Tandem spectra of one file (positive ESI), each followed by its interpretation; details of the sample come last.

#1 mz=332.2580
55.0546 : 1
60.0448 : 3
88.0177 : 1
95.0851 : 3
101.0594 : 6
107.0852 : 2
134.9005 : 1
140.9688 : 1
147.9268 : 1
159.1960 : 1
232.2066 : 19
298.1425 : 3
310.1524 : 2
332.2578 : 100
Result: Composition C21H34NO2+; not identified further. Elutes at 4.8 min.
Annotated peaks: 332.2578 C21H34NO2+ (precursor); 232.2066 C16H26N+; 107.0852 C8H11+; 101.0594 C5H9O2+; 95.0851 C7H11+; 60.0448 C2H6NO+; 55.0546 C4H7+
Candidates for C21H33NO2 [M+H]+, with the chance of each: 11% CC=C(C)C(=O)OC1CC2CC(C)CC34C2CCCN3CCCC14 (in silico); 89% other

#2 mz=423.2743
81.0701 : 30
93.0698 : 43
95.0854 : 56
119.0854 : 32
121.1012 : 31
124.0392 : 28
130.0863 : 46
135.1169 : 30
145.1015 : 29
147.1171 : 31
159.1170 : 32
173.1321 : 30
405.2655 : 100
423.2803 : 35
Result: Formula C25H34N4O2 ([M+H]+), rings plus double bonds: 11. No structure assigned. Elutes at 4.9 min.
Annotated peaks: 405.2655 C25H33N4O+ loss of H2O; 173.1321 C13H17+; 159.1170 C12H15+; 147.1171 C11H15+; 145.1015 C11H13+; 135.1169 C10H15+; 130.0863 C6H12NO2+; 124.0392 C6H6NO2+; 121.1012 C9H13+; 119.0854 C9H11+; 95.0854 C7H11+; 93.0698 C7H9+; 81.0701 C6H9+

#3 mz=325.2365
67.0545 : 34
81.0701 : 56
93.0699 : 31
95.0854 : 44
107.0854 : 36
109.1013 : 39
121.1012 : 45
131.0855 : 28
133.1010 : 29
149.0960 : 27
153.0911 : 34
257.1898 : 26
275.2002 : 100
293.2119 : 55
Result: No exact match. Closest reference: FA 18:2;O3 ([M+H-H2O]+ 311.2217), shifted by +14.0157 (+CH2). Ion formula C19H33O4+. Likely change: one more CH2 (methylated form or homolog). Treat the relationship as a lead only. Elutes at 4.9 min.
Annotated peaks: 293.2119 C18H29O3+ loss of CH4O; 275.2002 C18H27O2+ loss of CH6O2; 257.1898 C18H25O+ loss of CH8O3; 149.0960 C10H13O+; 133.1010 C10H13+; 131.0855 C10H11+; 121.1012 C9H13+; 109.1013 C8H13+; 107.0854 C8H11+; 95.0854 C7H11+; 93.0699 C7H9+; 81.0701 C6H9+; 67.0545 C5H7+

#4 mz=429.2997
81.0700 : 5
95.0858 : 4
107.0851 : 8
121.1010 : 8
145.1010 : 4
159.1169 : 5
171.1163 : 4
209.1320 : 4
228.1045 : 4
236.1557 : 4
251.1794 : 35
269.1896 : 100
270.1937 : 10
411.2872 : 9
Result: Composition C27H41O4+; not identified further. Elutes at 5.2 min.
Annotated peaks: 269.1896 C19H25O+; 251.1794 C19H23+; 171.1163 C13H15+; 159.1169 C12H15+; 145.1010 C11H13+; 121.1010 C9H13+; 107.0851 C8H11+; 81.0700 C6H9+

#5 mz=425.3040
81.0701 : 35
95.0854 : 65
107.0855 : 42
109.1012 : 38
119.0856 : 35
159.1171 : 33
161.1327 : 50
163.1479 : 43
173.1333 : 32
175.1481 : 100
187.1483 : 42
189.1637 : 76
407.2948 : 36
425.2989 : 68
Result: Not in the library, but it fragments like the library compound (CC(=CCCC(C)C1CCC2(C)C3=CCC4C(C)(C)C(=O)CCC4(C)C3CCC12C)C(=O)O) offset by -30.0470 = -C2H6. That gives C28H40O3 ([M+H]+). The formula is firmer than the structure. Elutes at 5.4 min.
Annotated peaks: 407.2948 C28H39O2+ loss of H2O; 189.1637 C14H21+; 187.1483 C14H19+; 175.1481 C13H19+; 173.1333 C13H17+; 163.1479 C12H19+; 161.1327 C12H17+; 159.1171 C12H15+; 119.0856 C9H11+; 109.1012 C8H13+; 107.0855 C8H11+; 95.0854 C7H11+; 81.0701 C6H9+

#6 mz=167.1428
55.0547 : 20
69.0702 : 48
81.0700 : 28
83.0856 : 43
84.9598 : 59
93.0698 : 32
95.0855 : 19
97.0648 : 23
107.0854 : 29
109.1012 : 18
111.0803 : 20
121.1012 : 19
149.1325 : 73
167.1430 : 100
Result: Composition C11H19O+; not identified further. Elutes at 5.4 min.
Annotated peaks: 167.1430 C11H19O+ (precursor); 149.1325 C11H17+ loss of H2O; 121.1012 C9H13+ loss of C2H6O; 111.0803 C7H11O+ loss of C4H8; 109.1012 C8H13+ loss of C3H6O; 107.0854 C8H11+ loss of C3H8O; 97.0648 C6H9O+ loss of C5H10; 95.0855 C7H11+ loss of C4H8O; 93.0698 C7H9+ loss of C4H10O; 83.0856 C6H11+ loss of C5H8O; 81.0700 C6H9+ loss of C5H10O; 69.0702 C5H9+ loss of C6H10O; 55.0547 C4H7+

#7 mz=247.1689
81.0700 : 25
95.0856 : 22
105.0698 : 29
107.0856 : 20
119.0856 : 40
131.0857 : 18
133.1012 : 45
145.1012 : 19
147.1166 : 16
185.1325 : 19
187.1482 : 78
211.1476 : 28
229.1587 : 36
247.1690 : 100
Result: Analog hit: 7-methylidene-10-oxo-4-propan-2-ylundec-5-enoic acid | C=C(C=CC(CCC(=O)O)C(C)C)CCC(C)=O | [M+H-H2O]+ | delta +12.0000 | +C. That gives C16H23O2+. The formula is firmer than the structure. Elutes at 5.7 min.
Annotated peaks: 247.1690 C16H23O2+ (precursor); 229.1587 C16H21O+ loss of H2O; 211.1476 C16H19+ loss of 2 H2O; 187.1482 C14H19+ loss of C2H4O2; 185.1325 C14H17+ loss of C2H6O2; 147.1166 C11H15+; 145.1012 C11H13+; 133.1012 C10H13+; 131.0857 C10H11+; 119.0856 C9H11+; 107.0856 C8H11+; 105.0698 C8H9+; 95.0856 C7H11+; 81.0700 C6H9+

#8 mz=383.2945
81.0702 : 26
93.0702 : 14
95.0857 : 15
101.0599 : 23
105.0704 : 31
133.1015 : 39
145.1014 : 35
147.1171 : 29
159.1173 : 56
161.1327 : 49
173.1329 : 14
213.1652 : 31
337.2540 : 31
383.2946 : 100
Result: Ion C26H39O2+, likely [M+H-2H2O]+ of C26H42O4; structure open. Elutes at 5.9 min.
Annotated peaks: 383.2946 C26H39O2+ (precursor); 173.1329 C13H17+; 161.1327 C12H17+; 159.1173 C12H15+; 147.1171 C11H15+; 145.1014 C11H13+; 133.1015 C10H13+; 105.0704 C8H9+; 101.0599 C5H9O2+; 95.0857 C7H11+; 93.0702 C7H9+; 81.0702 C6H9+
Candidates for C26H42O4 [M+H-2H2O]+, with the chance of each: 15% CCOC(=O)CCC(C)C1CCC2C3C(O)CC4=CC(O)CCC4(C)C3CCC12C (in silico); 85% other

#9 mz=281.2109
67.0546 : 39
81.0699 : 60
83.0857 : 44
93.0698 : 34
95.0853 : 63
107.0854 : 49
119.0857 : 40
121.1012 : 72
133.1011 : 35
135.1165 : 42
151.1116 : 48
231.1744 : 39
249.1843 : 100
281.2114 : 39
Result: Composition C17H29O3+; not identified further. Elutes at 6.1 min.
Annotated peaks: 281.2114 C17H29O3+ (precursor); 249.1843 C16H25O2+ loss of CH4O; 231.1744 C16H23O+ loss of CH6O2; 151.1116 C10H15O+; 135.1165 C10H15+; 133.1011 C10H13+; 121.1012 C9H13+; 119.0857 C9H11+; 107.0854 C8H11+; 95.0853 C7H11+; 93.0698 C7H9+; 83.0857 C6H11+; 81.0699 C6H9+; 67.0546 C5H7+

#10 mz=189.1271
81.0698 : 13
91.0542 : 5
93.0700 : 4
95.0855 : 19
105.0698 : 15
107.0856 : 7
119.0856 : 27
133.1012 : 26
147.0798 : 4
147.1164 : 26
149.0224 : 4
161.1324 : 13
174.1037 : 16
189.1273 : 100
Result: Composition C13H17O+; not identified further. Elutes at 6.3 min.
Annotated peaks: 189.1273 C13H17O+ (precursor); 174.1037 C12H14O+•; 161.1324 C12H17+ loss of CO; 147.1164 C11H15+ loss of C2H2O; 147.0798 C10H11O+ loss of C3H6; 133.1012 C10H13+ loss of C3H4O; 119.0856 C9H11+ loss of C4H6O; 107.0856 C8H11+ loss of C5H6O; 105.0698 C8H9+ loss of C5H8O; 95.0855 C7H11+ loss of C6H6O; 93.0700 C7H9+ loss of C6H8O; 91.0542 C7H7+ loss of C6H10O; 81.0698 C6H9+

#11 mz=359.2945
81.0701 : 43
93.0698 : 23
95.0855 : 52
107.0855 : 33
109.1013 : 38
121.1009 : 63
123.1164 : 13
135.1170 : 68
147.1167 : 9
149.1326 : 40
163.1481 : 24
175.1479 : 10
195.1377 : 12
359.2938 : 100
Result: Composition C24H39O2+; not identified further. Elutes at 6.7 min.
Annotated peaks: 359.2938 C24H39O2+ (precursor); 195.1377 C12H19O2+; 175.1479 C13H19+; 163.1481 C12H19+; 149.1326 C11H17+; 147.1167 C11H15+; 135.1170 C10H15+; 123.1164 C9H15+; 121.1009 C9H13+; 109.1013 C8H13+; 107.0855 C8H11+; 95.0855 C7H11+; 93.0698 C7H9+; 81.0701 C6H9+

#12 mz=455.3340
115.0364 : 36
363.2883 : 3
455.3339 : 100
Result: Composition C24H48NaO6+; not identified further. Class: Fatty Acyls. Elutes at 7.0 min.
Annotated peaks: 455.3339 C24H48NaO6+ (precursor); 115.0364 C3H8NaO3+
Candidates for C24H48O6 [M+Na]+, with the chance of each: 6% 3-(2,3-Dihydroxypropoxy)-2-hydroxypropyl stearate, CCCCCCCCCCCCCCCCCC(=O)OCC(O)COCC(O)CO; 94% other

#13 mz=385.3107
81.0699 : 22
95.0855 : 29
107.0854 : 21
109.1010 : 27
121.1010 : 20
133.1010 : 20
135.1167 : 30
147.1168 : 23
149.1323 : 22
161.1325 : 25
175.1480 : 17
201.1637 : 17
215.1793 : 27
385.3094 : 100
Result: Composition C26H41O2+; not identified further. Elutes at 7.1 min.
Annotated peaks: 385.3094 C26H41O2+ (precursor); 215.1793 C16H23+; 201.1637 C15H21+; 175.1480 C13H19+; 161.1325 C12H17+; 149.1323 C11H17+; 147.1168 C11H15+; 135.1167 C10H15+; 133.1010 C10H13+; 121.1010 C9H13+; 109.1010 C8H13+; 107.0854 C8H11+; 95.0855 C7H11+; 81.0699 C6H9+

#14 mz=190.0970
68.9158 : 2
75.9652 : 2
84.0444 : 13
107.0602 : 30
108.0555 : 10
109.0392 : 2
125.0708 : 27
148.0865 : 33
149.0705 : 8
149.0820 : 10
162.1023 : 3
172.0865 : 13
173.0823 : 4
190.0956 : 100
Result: Unassigned. Elutes at 11.7 min.

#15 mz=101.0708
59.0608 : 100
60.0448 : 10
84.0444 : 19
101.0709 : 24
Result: Ion C4H9N2O+, likely [M+H]+ of C4H8N2O; structure open. Class: Carboxylic acids and derivatives. Elutes at 11.8 min.
Annotated peaks: 101.0709 C4H9N2O+ (precursor); 84.0444 C4H6NO+ loss of NH3; 60.0448 C2H6NO+ loss of C2H3N; 59.0608 C2H7N2+ loss of C2H2O
Candidates for C4H8N2O [M+H]+, with the chance of each: 20% N-(1-aminoethylidene)acetamide, CC(=O)N=C(C)N; 5% N-(methyliminomethyl)acetamide, CN=CNC(C)=O; 75% other

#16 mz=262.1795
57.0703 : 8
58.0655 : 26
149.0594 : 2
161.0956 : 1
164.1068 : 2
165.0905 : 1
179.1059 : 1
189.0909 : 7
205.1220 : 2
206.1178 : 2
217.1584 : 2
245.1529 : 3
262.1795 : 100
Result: Composition C16H24NO2+; not identified further. Elutes at 11.8 min.
Annotated peaks: 262.1795 C16H24NO2+ (precursor); 245.1529 C16H21O2+ loss of NH3; 217.1584 C15H21O+ loss of CH3NO; 206.1178 C12H16NO2+ loss of C4H8; 205.1220 C13H17O2+ loss of C3H7N; 189.0909 C12H13O2+ loss of C4H11N; 164.1068 C10H14NO+ loss of C6H10O; 161.0956 C11H13O+; 149.0594 C9H9O2+; 58.0655 C3H8N+; 57.0703 C4H9+

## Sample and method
Species: Mus musculus
MS platform: Q Exactive
Study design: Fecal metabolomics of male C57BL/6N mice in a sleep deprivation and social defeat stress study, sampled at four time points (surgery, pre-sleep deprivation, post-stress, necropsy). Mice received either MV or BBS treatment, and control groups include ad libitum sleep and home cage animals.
Time: necropsy
Material: stool
Sleep: sleep deprivation
Extract: methanol-water (1:1)
Strain: C57BL/6N
Treatment: BBS (control)
Method: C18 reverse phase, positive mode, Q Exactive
Latitude and longitude as deposited: 42.06 N, 87.67 W
Title: ONR Primary - Stool
Keywords: sleep, GNPS, ONR, Stool, Metabolomics
MassIVE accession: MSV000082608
